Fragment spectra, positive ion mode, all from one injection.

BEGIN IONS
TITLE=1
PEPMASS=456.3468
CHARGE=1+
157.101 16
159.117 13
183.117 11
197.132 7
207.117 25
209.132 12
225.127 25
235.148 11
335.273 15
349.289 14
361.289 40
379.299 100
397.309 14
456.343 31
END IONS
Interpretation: Tentative composition C29H46NO3+. Another ion of the same compound would help confirm this. (p = 0.80). tR 7.3 min.
Assigned peaks: 456.343 = C29H46NO3+ precursor; 397.309 = C27H41O2+; 379.299 = C27H39O+; 361.289 = C27H37+; 349.289 = C26H37+; 335.273 = C25H35+; 235.148 = C18H19+; 225.127 = C16H17O+; 209.132 = C16H17+; 207.117 = C16H15+; 197.132 = C15H17+; 183.117 = C14H15+; 159.117 = C12H15+; 157.101 = C12H13+

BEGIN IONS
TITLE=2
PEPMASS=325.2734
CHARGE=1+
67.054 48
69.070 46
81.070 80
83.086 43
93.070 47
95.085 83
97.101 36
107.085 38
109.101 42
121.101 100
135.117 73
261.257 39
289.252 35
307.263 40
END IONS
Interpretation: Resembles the [M+H]+ spectrum of FA 20:3 (m/z 307.2632); the precursor differs by +H2O. Ion formula C20H37O3+. Likely change: water added: a hydrated form, or a less dehydrated ion of the same compound. Treat the relationship as a lead only. tR 7.5 min.
Assigned peaks: 307.263 = C20H35O2+; 289.252 = C20H33O+; 135.117 = C10H15+; 121.101 = C9H13+; 109.101 = C8H13+; 107.085 = C8H11+; 97.101 = C7H13+; 95.085 = C7H11+; 93.070 = C7H9+; 83.086 = C6H11+; 81.070 = C6H9+; 69.070 = C5H9+; 67.054 = C5H7+

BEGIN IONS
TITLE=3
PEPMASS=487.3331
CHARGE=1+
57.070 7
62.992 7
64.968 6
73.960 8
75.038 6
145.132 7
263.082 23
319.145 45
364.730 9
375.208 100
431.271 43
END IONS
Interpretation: Ion C30H48O3P+, likely [M+H]+ of C30H47O3P; structure open. Class: Benzene and substituted derivatives. (p = 0.97). tR 9.3 min.
Possible structures for C30H47O3P [M+H]+ (probability): CCP(=O)(Oc1ccc(C(C)(C)C)cc1C(C)(C)C)Oc1ccc(C(C)(C)C)cc1C(C)(C)C (in silico) 0.08; bis(2,4-ditert-butyl-6-methylphenyl) hydrogen phosphite, Cc1cc(C(C)(C)C)cc(C(C)(C)C)c1OP(O)Oc1c(C)cc(C(C)(C)C)cc1C(C)(C)C 0.06; bis(2,4-ditert-butylphenyl) ethyl phosphite, CCOP(Oc1ccc(C(C)(C)C)cc1C(C)(C)C)Oc1ccc(C(C)(C)C)cc1C(C)(C)C 0.04; bis(2,6-ditert-butyl-4-methylphenyl) hydrogen phosphite, Cc1cc(C(C)(C)C)c(OP(O)Oc2c(C(C)(C)C)cc(C)cc2C(C)(C)C)c(C(C)(C)C)c1 0.04; not listed 0.78
Assigned peaks: 431.271 = C26H40O3P+; 375.208 = C22H32O3P+; 319.145 = C18H24O3P+; 57.070 = C4H9+

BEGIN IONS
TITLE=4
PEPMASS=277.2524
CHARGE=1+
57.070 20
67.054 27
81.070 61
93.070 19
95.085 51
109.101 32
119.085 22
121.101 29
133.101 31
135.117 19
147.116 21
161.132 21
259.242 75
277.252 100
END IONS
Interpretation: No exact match. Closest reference: FA 18:1 ([M+H-H2O]+ 265.2526), shifted by +12.0000 (+C). Ion formula C19H33O+. tR 8.3 min.
Assigned peaks: 277.252 = C19H33O+ precursor; 259.242 = C19H31+; 161.132 = C12H17+; 147.116 = C11H15+; 135.117 = C10H15+; 133.101 = C10H13+; 121.101 = C9H13+; 119.085 = C9H11+; 109.101 = C8H13+; 95.085 = C7H11+; 93.070 = C7H9+; 81.070 = C6H9+; 67.054 = C5H7+; 57.070 = C4H9+

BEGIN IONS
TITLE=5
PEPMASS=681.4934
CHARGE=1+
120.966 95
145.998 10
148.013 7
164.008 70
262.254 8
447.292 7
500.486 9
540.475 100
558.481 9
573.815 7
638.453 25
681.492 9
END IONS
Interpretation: Ion C36H71N2NaO6P+, likely [M+Na]+ of C36H71N2O6P; structure open. Class: Organic phosphoric acids and derivatives. (p = 0.95). tR 11.8 min.
Assigned peaks: 681.492 = C36H71N2NaO6P+ precursor; 638.453 = C34H66NNaO6P+; 540.475 = C34H63NNaO2+; 164.008 = C2H8NNaO4P+; 148.013 = C2H8NNaO3P+; 145.998 = C2H6NNaO3P+

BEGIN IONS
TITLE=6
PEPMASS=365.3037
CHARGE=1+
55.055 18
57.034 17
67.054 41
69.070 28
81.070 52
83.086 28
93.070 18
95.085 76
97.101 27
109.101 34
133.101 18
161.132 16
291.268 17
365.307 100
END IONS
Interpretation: Tentative composition C23H41O3+. (p = 0.74). tR 8.1 min.
Assigned peaks: 365.307 = C23H41O3+ precursor; 291.268 = C20H35O+; 161.132 = C12H17+; 133.101 = C10H13+; 109.101 = C8H13+; 97.101 = C7H13+; 95.085 = C7H11+; 93.070 = C7H9+; 83.086 = C6H11+; 81.070 = C6H9+; 69.070 = C5H9+; 67.054 = C5H7+; 57.034 = C3H5O+; 55.055 = C4H7+

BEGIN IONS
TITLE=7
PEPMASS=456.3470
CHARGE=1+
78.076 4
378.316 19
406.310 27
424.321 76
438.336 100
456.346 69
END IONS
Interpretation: The ion is C29H46NO3+. (p = 0.99). tR 9.0 min.
Assigned peaks: 456.346 = C29H46NO3+ precursor; 438.336 = C29H44NO2+; 424.321 = C28H42NO2+; 406.310 = C28H40NO+; 378.316 = C27H40N+

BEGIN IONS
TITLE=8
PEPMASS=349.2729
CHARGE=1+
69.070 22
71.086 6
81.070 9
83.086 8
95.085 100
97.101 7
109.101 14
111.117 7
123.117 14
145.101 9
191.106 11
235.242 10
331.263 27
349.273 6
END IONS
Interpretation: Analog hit: Radiclonic acid | CCC(C)CC(C)CC(CO)CC(C)C=C(C)C=C(CC(C)C(=O)O)C(=O)O | [M+H-H2O]+ | delta -30.0106 | -CH2O. Ion formula C22H37O3+. Treat the relationship as a lead only. tR 7.9 min.
Assigned peaks: 349.273 = C22H37O3+ precursor; 331.263 = C22H35O2+; 191.106 = C12H15O2+; 145.101 = C11H13+; 123.117 = C9H15+; 111.117 = C8H15+; 109.101 = C8H13+; 97.101 = C7H13+; 95.085 = C7H11+; 83.086 = C6H11+; 81.070 = C6H9+; 71.086 = C5H11+; 69.070 = C5H9+

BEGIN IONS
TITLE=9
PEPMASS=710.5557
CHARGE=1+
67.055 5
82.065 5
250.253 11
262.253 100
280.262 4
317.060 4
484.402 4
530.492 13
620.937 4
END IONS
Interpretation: Ion C41H76NO8+, likely [M+H]+ of C41H75NO8; structure open. Class: Sphingolipids. (p = 0.98). tR 9.4 min.
Assigned peaks: 530.492 = C35H64NO2+; 262.253 = C18H32N+; 250.253 = C17H32N+; 82.065 = C5H8N+; 67.055 = C5H7+

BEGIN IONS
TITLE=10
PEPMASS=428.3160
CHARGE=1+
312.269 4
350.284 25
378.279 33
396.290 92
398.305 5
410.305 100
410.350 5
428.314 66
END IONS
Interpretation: Tentative composition C27H42NO3+. (p = 0.68). tR 8.6 min.
Assigned peaks: 428.314 = C27H42NO3+ precursor; 410.305 = C27H40NO2+; 398.305 = C26H40NO2+; 396.290 = C26H38NO2+; 378.279 = C26H36NO+; 350.284 = C25H36N+

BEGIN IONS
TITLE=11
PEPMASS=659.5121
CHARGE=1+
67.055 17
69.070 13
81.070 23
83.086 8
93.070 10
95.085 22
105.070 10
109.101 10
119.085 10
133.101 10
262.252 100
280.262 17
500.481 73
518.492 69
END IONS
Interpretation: Ion C36H72N2O6P+, likely [M+H]+ of C36H71N2O6P; structure open. Class: Organic phosphoric acids and derivatives. (p = 0.97). tR 9.3 min.
Assigned peaks: 518.492 = C34H64NO2+; 500.481 = C34H62NO+; 262.252 = C18H32N+; 133.101 = C10H13+; 119.085 = C9H11+; 109.101 = C8H13+; 105.070 = C8H9+; 95.085 = C7H11+; 93.070 = C7H9+; 83.086 = C6H11+; 81.070 = C6H9+; 69.070 = C5H9+; 67.055 = C5H7+

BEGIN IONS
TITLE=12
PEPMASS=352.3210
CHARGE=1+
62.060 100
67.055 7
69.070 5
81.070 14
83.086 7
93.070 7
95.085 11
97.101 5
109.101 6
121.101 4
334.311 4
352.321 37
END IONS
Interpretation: Lipid: NAE 20:2 (C22H41NO2, [M+H]+). tR 7.8 min.
Assigned peaks: 352.321 = C22H42NO2+ precursor; 334.311 = C22H40NO+; 121.101 = C9H13+; 109.101 = C8H13+; 97.101 = C7H13+; 95.085 = C7H11+; 93.070 = C7H9+; 83.086 = C6H11+; 81.070 = C6H9+; 69.070 = C5H9+; 67.055 = C5H7+; 62.060 = C2H8NO+

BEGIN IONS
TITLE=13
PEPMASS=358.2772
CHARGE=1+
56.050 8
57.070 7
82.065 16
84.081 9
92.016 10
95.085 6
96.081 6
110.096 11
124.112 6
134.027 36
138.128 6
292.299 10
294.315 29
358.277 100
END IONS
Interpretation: The ion is best explained as C20H40NO2S+. tR 8.4 min.
Assigned peaks: 358.277 = C20H40NO2S+ precursor; 294.315 = C20H40N+; 292.299 = C20H38N+; 138.128 = C9H16N+; 134.027 = C4H8NO2S+; 124.112 = C8H14N+; 110.096 = C7H12N+; 96.081 = C6H10N+; 95.085 = C7H11+; 92.016 = C2H6NOS+; 84.081 = C5H10N+; 82.065 = C5H8N+; 57.070 = C4H9+; 56.050 = C3H6N+

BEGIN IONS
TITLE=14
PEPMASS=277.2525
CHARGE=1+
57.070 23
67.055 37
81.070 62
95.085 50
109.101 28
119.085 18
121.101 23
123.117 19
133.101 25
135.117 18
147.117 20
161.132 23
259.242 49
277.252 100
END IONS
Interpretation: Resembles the [M+H-H2O]+ spectrum of FA 18:1 (m/z 265.2526); the precursor differs by +C. That gives C19H33O+. The scaffold is a hypothesis. tR 7.9 min.
Assigned peaks: 277.252 = C19H33O+ precursor; 259.242 = C19H31+; 161.132 = C12H17+; 147.117 = C11H15+; 135.117 = C10H15+; 133.101 = C10H13+; 123.117 = C9H15+; 121.101 = C9H13+; 119.085 = C9H11+; 109.101 = C8H13+; 95.085 = C7H11+; 81.070 = C6H9+; 67.055 = C5H7+; 57.070 = C4H9+

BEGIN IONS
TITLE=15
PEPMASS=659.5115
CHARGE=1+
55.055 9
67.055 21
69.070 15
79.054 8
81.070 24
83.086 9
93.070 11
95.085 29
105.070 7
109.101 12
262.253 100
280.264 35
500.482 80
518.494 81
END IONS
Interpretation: Ion C36H72N2O6P+, likely [M+H]+ of C36H71N2O6P; structure open. Class: Organic phosphoric acids and derivatives. (p = 0.97). tR 11.8 min.
Assigned peaks: 518.494 = C34H64NO2+; 500.482 = C34H62NO+; 280.264 = C18H34NO+; 262.253 = C18H32N+; 109.101 = C8H13+; 105.070 = C8H9+; 95.085 = C7H11+; 93.070 = C7H9+; 83.086 = C6H11+; 81.070 = C6H9+; 79.054 = C6H7+; 69.070 = C5H9+; 67.055 = C5H7+; 55.055 = C4H7+

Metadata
Source given for the study: environmental samples
MS platform: Q Exactive
Sample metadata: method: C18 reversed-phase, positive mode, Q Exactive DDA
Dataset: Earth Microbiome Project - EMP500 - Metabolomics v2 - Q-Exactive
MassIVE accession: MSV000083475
